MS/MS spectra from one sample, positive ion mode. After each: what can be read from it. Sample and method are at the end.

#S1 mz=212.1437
[212.143 [604] precursor; 198.979 [26]; 196.110 [30]; 194.100 [32]; 178.982 [19]; 171.102 [57]; 170.096 [245] C12H12N+; 169.088 [270]; 168.079 [99]; 154.063 [23]; 153.068 [91]; 152.064 [25]; 145.099 [20]; 135.102 [97]; 134.095 [24]; 121.084 [171]; 120.080 [1000] C8H10N+; 119.836 [19]; 119.074 [56]; 118.063 [34]; 107.085 [29]; 105.039 [22]; 103.051 [39]; 94.064 [30]; 93.058 [38]; 93.020 [21]; 92.050 [44] C6H6N+; 85.101 [22]]
Result: Ion formula C15H18N+; adduct and structure open. Likely class: Benzene and substituted derivatives. (p = 1.00). Eluted at 158 s.

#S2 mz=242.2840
[242.284 [931] precursor; 219.275 [18]; 219.019 [17]; 191.138 [19]; 188.856 [21]; 187.223 [51]; 186.221 [489] C12H28N+; 185.207 [57]; 184.205 [330] C12H26N+; 178.071 [18]; 167.082 [23]; 159.078 [18]; 151.109 [18]; 144.164 [22]; 143.162 [174]; 142.159 [1000] C9H20N+; 137.044 [20]; 136.122 [18]; 133.096 [20]; 130.158 [181] C8H20N+; 128.141 [45]; 116.069 [19]; 111.947 [21]; 110.065 [18]; 105.070 [30]; 101.114 [37]; 100.112 [286] C6H14N+; 95.083 [28]]
Result: Tetrabutylammonium, CCCC[N+](CCCC)(CCCC)CCCC; C16H36N, [M]+. No standard was run. Likely class: Organonitrogen compounds. (p = 0.95). Eluted at 115 s.
Candidates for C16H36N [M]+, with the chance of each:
Tetrabutylammonium, CCCC[N+](CCCC)(CCCC)CCCC, p=0.95
not listed, p=0.05

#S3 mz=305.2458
[305.245 [1000] precursor; 303.230 [278]; 287.237 [134] C20H31O+; 229.196 [267] C17H25+; 203.182 [217] C15H23+; 203.142 [150] C14H19O+; 201.168 [188]; 187.145 [191]; 186.099 [124]; 175.144 [116]; 175.111 [127] C12H15O+; 171.118 [125]; 163.144 [130]; 163.114 [249]; 159.117 [184] C12H15+; 156.093 [121]; 149.133 [131] C11H17+; 147.115 [398] C11H15+; 133.101 [417] C10H13+; 131.085 [200] C10H11+; 123.114 [155]; 121.101 [184] C9H13+; 119.087 [177] C9H11+; 109.103 [169] C8H13+; 109.066 [193] C7H9O+; 107.083 [211]; 105.069 [168] C8H9+; 95.087 [161] C7H11+]
Result: Ion formula C20H33O2+; adduct and structure open. (p = 0.98). Eluted at 172 s.

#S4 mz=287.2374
[287.236 [815] precursor; 285.296 [149]; 285.224 [158]; 269.227 [189] C20H29+; 231.212 [154] C17H27+; 231.173 [198] C16H23O+; 229.160 [337] C16H21O+; 227.180 [230] C17H23+; 210.886 [168]; 203.142 [151] C14H19O+; 194.867 [168]; 189.133 [161]; 185.125 [145]; 177.132 [189]; 171.115 [168] C13H15+; 161.097 [145] C11H13O+; 157.098 [180]; 147.116 [395] C11H15+; 145.097 [225]; 136.081 [154]; 135.117 [206] C10H15+; 135.080 [1000] C9H11O+; 133.100 [161] C10H13+; 131.083 [152]; 125.095 [215] C8H13O+; 121.099 [208]; 120.091 [160]; 119.083 [155]]
Result: Ion formula C20H31O+; adduct and structure open. (p = 0.98). Eluted at 193 s.

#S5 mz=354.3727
[354.373 [1000] precursor; 323.011 [18]; 312.321 [39]; 305.096 [18]; 288.172 [22]; 285.761 [18]; 285.297 [174]; 284.294 [443] C18H38NO+; 283.343 [18]; 260.322 [18]; 242.247 [19] C15H32NO+; 239.139 [20]; 200.198 [30]; 167.146 [18]; 159.001 [26]; 158.151 [34]; 157.014 [20]; 149.129 [18]; 144.138 [30] C8H18NO+; 137.944 [26]; 130.124 [17]; 123.116 [18] C9H15+; 121.099 [20]; 117.103 [23]; 116.103 [29]; 115.966 [21]; 100.074 [18] C5H10NO+; 98.960 [18]]
Result: Likely formula C23H47NO ([M+H]+, ion C23H48NO+). (p = 0.97). Eluted at 669 s.
Candidates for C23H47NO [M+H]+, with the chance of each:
amylamine-C18:0, CCCCCCCCCCCCCCCCCC(=O)NCCCCC, p=0.14
N-(3-methylbutyl)octadecanamide, CCCCCCCCCCCCCCCCCC(=O)NCCC(C)C, p=0.11
N-undecyldodecanamide, CCCCCCCCCCCNC(=O)CCCCCCCCCCC, p=0.05
not listed, p=0.70

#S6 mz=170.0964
[170.096 [1000] precursor; 168.083 [121]; 156.079 [33] C11H10N+; 155.072 [89]; 154.067 [123]; 153.068 [139] C12H9+; 152.061 [422]; 151.879 [37]; 151.055 [83]; 147.034 [67]; 145.123 [35]; 144.079 [53] C10H10N+; 143.077 [62]; 142.067 [33] C10H8N+; 140.979 [35]; 131.061 [37]; 128.060 [117]; 127.055 [29]; 126.044 [29]; 113.965 [31]; 101.040 [31]; 100.990 [33]; 97.884 [54]; 95.066 [33]; 94.060 [112]; 93.057 [805]; 92.048 [126] C6H6N+; 61.929 [34]]
Result: Ion formula C12H12N+; adduct and structure open. (p = 1.00). Eluted at 140 s.

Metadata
Acquired on: maXis
Run details: run type: blank
Title: Cave Bacteria Metabolic Profiling
Tags: Cave Bacteria
Repository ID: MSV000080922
